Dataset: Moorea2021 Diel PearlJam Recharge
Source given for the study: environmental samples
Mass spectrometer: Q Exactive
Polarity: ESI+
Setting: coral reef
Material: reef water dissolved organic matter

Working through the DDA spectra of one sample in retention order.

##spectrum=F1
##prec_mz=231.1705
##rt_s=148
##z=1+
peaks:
86.0966: 44 C5H12N+
128.0707: 18 C6H10NO2+
168.1385: 12 C10H18NO+ (loss of CH5NO2)
172.1334: 24 C9H18NO2+ (loss of C2H5NO)
173.1174: 14 C9H17O3+ (loss of C2H6N2)
186.1490: 20 C10H20NO2+ (loss of CH3NO)
196.1333: 41 C11H18NO2+ (loss of H2O + NH3)
213.1718: 14
214.1440: 100 C11H20NO3+ (loss of NH3)
231.1710: 15 C11H23N2O3+ precursor
//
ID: Ion C11H23N2O3+, likely [M+H]+ of C11H22N2O3; structure open. Likely class: Fatty Acyls. Estimated probability 0.71.
Candidates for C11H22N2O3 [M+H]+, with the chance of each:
  NC(=O)CCCCC(=O)NCCCCCO (in silico) (14%)
  something else (86%)

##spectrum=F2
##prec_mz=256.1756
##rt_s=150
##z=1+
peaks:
89.0598: 100 C4H9O2+
133.0860: 71 C6H13O3+
151.0966: 7 C6H15O4+
177.1122: 9 C8H17O4+ (loss of C2H9NO2)
195.1228: 5 C8H19O5+ (loss of C2H7NO)
239.1490: 83 C10H23O6+ (loss of NH3)
//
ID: [M+NH4]+ of C10H22O6: pentaethylene glycol, OCCOCCOCCOCCOCCO. Likely class: Organooxygen compounds. Estimated probability 0.91.
Candidates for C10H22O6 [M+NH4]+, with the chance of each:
  pentaethylene glycol, OCCOCCOCCOCCOCCO (91%)
  something else (9%)

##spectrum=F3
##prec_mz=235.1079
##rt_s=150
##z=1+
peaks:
87.0443: 4
136.0635: 6
151.0867: 12 C8H11N2O+ (loss of C4H4O2)
161.0711: 74 C9H9N2O+ (loss of C3H6O2)
176.1073: 6 C11H14NO+ (loss of CHNO2)
189.1030: 5 C11H13N2O+ (loss of CH2O2)
203.0816: 100 C11H11N2O2+ (loss of CH4O)
217.0991: 7
217.1336: 5
235.1082: 69 C12H15N2O3+ precursor
//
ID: Ion formula C12H15N2O3+; adduct and structure open. Estimated probability 1.00.

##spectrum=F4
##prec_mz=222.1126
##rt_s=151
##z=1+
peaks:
147.0680: 14 C9H9NO+•
148.0755: 4 C9H10NO+ (loss of C3H6O2)
161.0837: 7
163.0368: 15
168.1132: 3
176.1072: 70 C11H14NO+ (loss of CH2O2)
204.1022: 94 C12H14NO2+ (loss of H2O)
222.1127: 100 C12H16NO3+ precursor
//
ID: Ion formula C12H16NO3+; adduct and structure open. Estimated probability 1.00.

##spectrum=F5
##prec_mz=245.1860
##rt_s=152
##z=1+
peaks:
100.0758: 24 C5H10NO+
100.1121: 66 C6H14N+
101.0598: 11 C5H9O2+
114.0550: 4 C5H8NO2+
117.1386: 4 C6H17N2+
129.0546: 11 C6H9O3+
195.1492: 39 C11H19N2O+ (loss of CH6O2)
196.1331: 5 C11H18NO2+ (loss of CH7NO)
213.1598: 11 C11H21N2O2+ (loss of CH4O)
245.1862: 100 C12H25N2O3+ precursor
//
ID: Ion C12H25N2O3+, likely [M+H]+ of C12H24N2O3; structure open. Likely class: Fatty Acyls. Estimated probability 0.96.

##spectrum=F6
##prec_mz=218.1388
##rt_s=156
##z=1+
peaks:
86.0602: 32 C4H8NO+
86.0966: 100 C5H12N+
98.0602: 17 C5H8NO+
114.0550: 65 C5H8NO2+
126.0551: 24
144.1020: 15 C7H14NO2+ (loss of C3H6O2)
172.1333: 22 C9H18NO2+ (loss of CH2O2)
182.1176: 43 C10H16NO2+ (loss of 2 H2O)
186.1239: 22
200.1281: 55 C10H18NO3+ (loss of H2O)
//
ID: Ion formula C10H20NO4+; adduct and structure open. Estimated probability 1.00.

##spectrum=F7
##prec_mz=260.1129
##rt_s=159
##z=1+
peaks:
122.0601: 7 C7H8NO+
124.0392: 12 C6H6NO2+
126.0549: 14 C6H8NO2+
127.0754: 12 C7H11O2+
129.0547: 22 C6H9O3+
154.0864: 6 C8H12NO2+
168.0657: 10 C8H10NO3+ (loss of C3H8O3)
200.0918: 22 C9H14NO4+ (loss of C2H4O2)
200.9735: 8
218.1025: 100 C9H16NO5+ (loss of C2H2O)
//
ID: Ion formula C11H18NO6+; adduct and structure open. Estimated probability 0.91.

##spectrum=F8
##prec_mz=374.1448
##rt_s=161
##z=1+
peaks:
247.0976: 27 C14H15O4+
275.0915: 42 C15H15O5+ (loss of CH9NO4)
293.1023: 56 C15H17O6+ (loss of CH7NO3)
303.0868: 23 C16H15O6+ (loss of H9NO3)
311.1131: 33 C15H19O7+ (loss of CH5NO2)
321.0969: 77 C16H17O7+ (loss of 2 H2O + NH3)
321.1334: 30
339.0702: 27
339.1076: 100 C16H19O8+ (loss of H2O + NH3)
357.1160: 39
//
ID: Ion C16H24NO9+, likely [M+NH4]+ of C16H20O9; structure open. Estimated probability 0.98.

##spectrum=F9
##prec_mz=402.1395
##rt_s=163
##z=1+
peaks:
114.0914: 100
303.0867: 35 C16H15O6+ (loss of CH9NO4)
303.1232: 34
321.0972: 68 C16H17O7+ (loss of CH7NO3)
331.0814: 30 C17H15O7+ (loss of H9NO3)
339.1084: 44 C16H19O8+ (loss of CH5NO2)
349.0923: 66 C17H17O8+ (loss of 2 H2O + NH3)
367.1029: 94 C17H19O9+ (loss of H2O + NH3)
367.1405: 34
385.1111: 38
//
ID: Ion formula C17H24NO10+; adduct and structure open. Estimated probability 0.99.

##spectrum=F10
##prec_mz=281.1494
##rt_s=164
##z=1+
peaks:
114.0914: 11 C6H12NO+
124.0759: 7 C7H10NO+
147.0916: 19 C9H11N2+
150.0915: 4 C9H12NO+
165.1025: 17 C9H13N2O+
168.1021: 74 C9H14NO2+
231.1121: 4 C13H15N2O2+ (loss of CH6O2)
263.1035: 4
263.1395: 23 C14H19N2O3+ (loss of H2O)
281.1510: 100 C14H21N2O4+ precursor
//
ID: Ion C14H21N2O4+, likely [M+H]+ of C14H20N2O4; structure open. Estimated probability 0.72.

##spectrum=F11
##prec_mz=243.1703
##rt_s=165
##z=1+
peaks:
83.0857: 4 C6H11+
98.0601: 3 C5H8NO+
98.0965: 7 C6H12N+
99.0441: 4 C5H7O2+
100.1121: 33 C6H14N+
127.1231: 61 C7H15N2+
128.0706: 6 C6H10NO2+
197.1649: 17 C11H21N2O+ (loss of CH2O2)
225.1601: 9 C12H21N2O2+ (loss of H2O)
243.1705: 100 C12H23N2O3+ precursor
//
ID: Ion formula C12H23N2O3+; adduct and structure open. Estimated probability 0.99.

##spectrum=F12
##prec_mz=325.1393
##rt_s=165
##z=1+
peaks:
114.0913: 14 C6H12NO+
140.0708: 62 C7H10NO2+
205.0847: 14
261.1243: 14 C14H17N2O3+ (loss of CH2O2 + H2O)
262.1064: 16
279.1329: 16
289.1175: 22
307.1297: 62 C15H19N2O5+ (loss of H2O)
308.1151: 22
325.1387: 100 C15H21N2O6+ precursor
//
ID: Ion formula C15H21N2O6+; adduct and structure open. Estimated probability 0.99.

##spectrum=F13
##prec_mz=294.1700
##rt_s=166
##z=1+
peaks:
96.0809: 4 C6H10N+
102.0553: 2 C4H8NO2+
114.0916: 3 C6H12NO+
177.0767: 2
230.1541: 4 C15H20NO+ (loss of CH2O2 + H2O)
248.1658: 3
276.1239: 4
276.1598: 7 C16H22NO3+ (loss of H2O)
277.1169: 2
294.1702: 100 C16H24NO4+ precursor
//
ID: Ion formula C16H24NO4+; adduct and structure open. Estimated probability 0.97.

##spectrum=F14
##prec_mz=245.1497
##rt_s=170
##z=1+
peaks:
86.0602: 60 C4H8NO+
101.0598: 25 C5H9O2+
114.0914: 27 C6H12NO+
128.0706: 17 C6H10NO2+
150.0915: 41 C9H12NO+ (loss of C2H9NO3)
152.1071: 15 C9H14NO+ (loss of C2H7NO3)
178.0864: 100 C10H12NO2+ (loss of CH9NO2)
196.0969: 32 C10H14NO3+ (loss of CH7NO)
228.1232: 72 C11H18NO4+ (loss of NH3)
245.1516: 14 C11H21N2O4+ precursor
//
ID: Ion formula C11H21N2O4+; adduct and structure open. Estimated probability 0.99.

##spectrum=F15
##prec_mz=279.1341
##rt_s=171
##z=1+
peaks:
149.0233: 5 C8H5O3+
216.1020: 5 C13H14NO2+ (loss of CH5NO2)
233.1307: 7
234.1128: 5 C13H16NO3+ (loss of CH3NO)
243.1136: 6 C14H15N2O2+ (loss of 2 H2O)
244.0965: 3 C14H14NO3+ (loss of H2O + NH3)
261.0867: 3
261.1236: 46 C14H17N2O3+ (loss of H2O)
262.1082: 6 C14H16NO4+ (loss of NH3)
279.1345: 100 C14H19N2O4+ precursor
//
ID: Ion formula C14H19N2O4+; adduct and structure open. Estimated probability 0.95.

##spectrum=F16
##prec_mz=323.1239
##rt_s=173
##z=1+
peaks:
259.1105: 16
260.0913: 18 C14H14NO4+ (loss of CH5NO2)
261.1234: 13 C14H17N2O3+ (loss of CH2O3)
263.1026: 13 C13H15N2O4+ (loss of C2H4O2)
277.1180: 22 C14H17N2O4+ (loss of CH2O2)
287.1021: 13 C15H15N2O4+ (loss of 2 H2O)
291.0983: 55 C14H15N2O5+ (loss of CH4O)
305.1130: 69 C15H17N2O5+ (loss of H2O)
305.1498: 39
323.1227: 100 C15H19N2O6+ precursor
//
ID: Ion formula C15H19N2O6+; adduct and structure open. Estimated probability 0.99.

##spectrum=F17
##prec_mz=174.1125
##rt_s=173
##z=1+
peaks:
79.0545: 12 C6H7+ (loss of C2H9NO3)
93.0700: 45 C7H9+ (loss of CH7NO3)
97.0649: 40 C6H9O+ (loss of C2H7NO2)
111.0806: 33 C7H11O+ (loss of CH5NO2)
121.0649: 11 C8H9O+ (loss of 2 H2O + NH3)
128.1071: 17
139.0755: 100 C8H11O2+ (loss of H2O + NH3)
156.1017: 15 C8H14NO2+ (loss of H2O)
157.0861: 77 C8H13O3+ (loss of NH3)
174.1110: 4 C8H16NO3+ precursor
//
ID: Ion C8H16NO3+, likely [M+NH4]+ of C8H12O3; structure open. Estimated probability 0.93.

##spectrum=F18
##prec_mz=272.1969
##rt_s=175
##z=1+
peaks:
100.1121: 31 C6H14N+
114.0914: 100 C6H12NO+
131.1180: 7 C6H15N2O+
142.0864: 8 C7H12NO2+
209.1650: 17 C12H21N2O+ (loss of CH5NO2)
227.1756: 57 C12H23N2O2+ (loss of CH3NO)
244.2023: 7 C12H26N3O2+ (loss of CO)
255.1706: 6 C13H23N2O3+ (loss of NH3)
272.1968: 14 C13H26N3O3+ precursor
//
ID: Ion formula C13H26N3O3+; adduct and structure open. Likely class: Carboxylic acids and derivatives. Estimated probability 0.95.
Candidates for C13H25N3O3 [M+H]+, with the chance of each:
  NC(=O)CCCCCNC(=O)CCCCCNC=O (in silico) (10%)
  something else (90%)

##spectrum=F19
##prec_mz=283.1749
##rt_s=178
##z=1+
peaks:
89.0598: 100 C4H9O2+
133.0860: 49 C6H13O3+
177.1123: 9 C8H17O4+
283.1754: 11 C12H27O7+ precursor
//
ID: Hexaethylene glycol, C12H26O7, [M+H]+, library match (level 2). SMILES OCCOCCOCCOCCOCCOCCO Isomers are not excluded. Class: Organic oxygen compounds > Organooxygen compounds.

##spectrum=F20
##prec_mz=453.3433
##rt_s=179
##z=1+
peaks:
100.1121: 33 C6H14N+
209.1650: 22 C12H21N2O+
227.1756: 100 C12H23N2O2+
//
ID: Ion formula C24H45N4O4+; adduct and structure open. Estimated probability 0.91.

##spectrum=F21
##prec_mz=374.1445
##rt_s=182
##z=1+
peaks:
247.0970: 29 C14H15O4+
275.0917: 38 C15H15O5+ (loss of CH9NO4)
293.1021: 59 C15H17O6+ (loss of CH7NO3)
303.0861: 28 C16H15O6+ (loss of H9NO3)
303.1223: 30
311.1130: 32 C15H19O7+ (loss of CH5NO2)
321.0970: 67 C16H17O7+ (loss of 2 H2O + NH3)
321.1337: 40
339.1077: 100 C16H19O8+ (loss of H2O + NH3)
357.1174: 44 C16H21O9+ (loss of NH3)
//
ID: Ion C16H24NO9+, likely [M+NH4]+ of C16H20O9; structure open. Estimated probability 0.97.

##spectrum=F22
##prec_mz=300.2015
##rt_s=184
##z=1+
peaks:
89.0599: 100 C4H9O2+
100.1124: 6
133.0860: 60 C6H13O3+
177.1122: 18
182.0814: 6
227.1754: 17
265.1064: 6
282.0981: 11
283.1202: 8
283.1752: 55 C12H27O7+ (loss of NH3)
//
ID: [M+NH4]+ of C12H26O7: Hexaethylene glycol, OCCOCCOCCOCCOCCOCCO. Likely class: Organooxygen compounds. Estimated probability 0.92.
Candidates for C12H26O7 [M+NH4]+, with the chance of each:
  Hexaethylene glycol, OCCOCCOCCOCCOCCOCCO (92%)
  something else (8%)

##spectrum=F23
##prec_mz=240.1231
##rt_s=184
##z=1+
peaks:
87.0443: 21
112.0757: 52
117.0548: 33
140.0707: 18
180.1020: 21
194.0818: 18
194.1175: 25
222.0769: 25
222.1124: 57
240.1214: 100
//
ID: No confident match or formula.

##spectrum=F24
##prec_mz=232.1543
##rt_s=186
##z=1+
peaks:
86.0965: 73 C5H12N+
87.0805: 9 C5H11O+
104.1070: 9 C5H14NO+
111.0441: 12 C6H7O2+
128.0706: 14 C6H10NO2+
168.1384: 24 C10H18NO+ (loss of CH2O2 + H2O)
186.1489: 37 C10H20NO2+ (loss of CH2O2)
196.1332: 59 C11H18NO2+ (loss of 2 H2O)
214.1438: 100 C11H20NO3+ (loss of H2O)
232.1543: 14 C11H22NO4+ precursor
//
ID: Ion formula C11H22NO4+; adduct and structure open. Estimated probability 1.00.

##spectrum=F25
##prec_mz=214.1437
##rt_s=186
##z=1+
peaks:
86.0966: 66 C5H12N+
110.0966: 10 C7H12N+
111.0441: 11 C6H7O2+
128.0707: 14 C6H10NO2+ (loss of C5H10O)
140.0705: 8 C7H10NO2+ (loss of C4H10O)
168.1384: 23 C10H18NO+ (loss of CH2O2)
186.1491: 25 C10H20NO2+ (loss of CO)
196.1333: 50 C11H18NO2+ (loss of H2O)
197.0808: 27
214.1437: 100 C11H20NO3+ precursor
//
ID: Ion formula C11H20NO3+; adduct and structure open. Estimated probability 1.00.

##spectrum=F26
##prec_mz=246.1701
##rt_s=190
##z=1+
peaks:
100.0758: 100 C5H10NO+
125.0600: 6 C7H9O2+
154.1229: 5 C9H16NO+ (loss of C3H8O3)
155.1263: 15
165.0913: 7 C10H13O2+ (loss of C2H11NO2)
172.1533: 10
183.1018: 16 C10H15O3+ (loss of C2H9NO)
200.1280: 6 C10H18NO3+ (loss of C2H6O)
211.0970: 6
214.1747: 34
//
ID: Ion formula C12H24NO4+; adduct and structure open. Estimated probability 0.90.

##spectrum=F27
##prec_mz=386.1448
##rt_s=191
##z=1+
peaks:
96.0809: 73
97.0650: 48 C6H9O+
241.1551: 43
287.0957: 39
305.1025: 50 C16H17O6+ (loss of CH7NO3)
333.0972: 65 C17H17O7+ (loss of 2 H2O + NH3)
333.1339: 60
351.1078: 100 C17H19O8+ (loss of H2O + NH3)
351.1450: 95
369.1163: 56
//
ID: Ion formula C17H24NO9+; adduct and structure open. Estimated probability 1.00.

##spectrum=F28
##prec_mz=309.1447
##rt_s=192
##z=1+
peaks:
202.1225: 11 C13H16NO+
230.1179: 13 C14H16NO2+ (loss of CH5NO3)
247.1448: 20 C14H19N2O2+ (loss of CH2O3)
263.1398: 21 C14H19N2O3+ (loss of CH2O2)
265.1549: 35 C14H21N2O3+ (loss of CO2)
277.1181: 16 C14H17N2O4+ (loss of CH4O)
291.0980: 12
291.1342: 32 C15H19N2O4+ (loss of H2O)
292.1187: 15 C15H18NO5+ (loss of NH3)
309.1446: 100 C15H21N2O5+ precursor
//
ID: Ion formula C15H21N2O5+; adduct and structure open. Estimated probability 1.00.

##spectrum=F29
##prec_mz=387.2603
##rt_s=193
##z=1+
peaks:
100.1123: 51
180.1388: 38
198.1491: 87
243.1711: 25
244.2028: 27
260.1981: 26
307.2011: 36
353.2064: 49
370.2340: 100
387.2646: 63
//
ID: No confident match or formula.

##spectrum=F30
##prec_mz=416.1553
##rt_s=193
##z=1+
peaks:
114.0914: 100
241.1548: 41
317.1022: 50 C17H17O6+ (loss of CH9NO4)
335.1128: 72 C17H19O7+ (loss of CH7NO3)
345.0965: 33 C18H17O7+ (loss of H9NO3)
353.1220: 43
363.1075: 79 C18H19O8+ (loss of 2 H2O + NH3)
371.2654: 56
381.1178: 96 C18H21O9+ (loss of H2O + NH3)
399.1298: 37 C18H23O10+ (loss of NH3)
//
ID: Ion formula C18H26NO10+; adduct and structure open. Estimated probability 1.00.
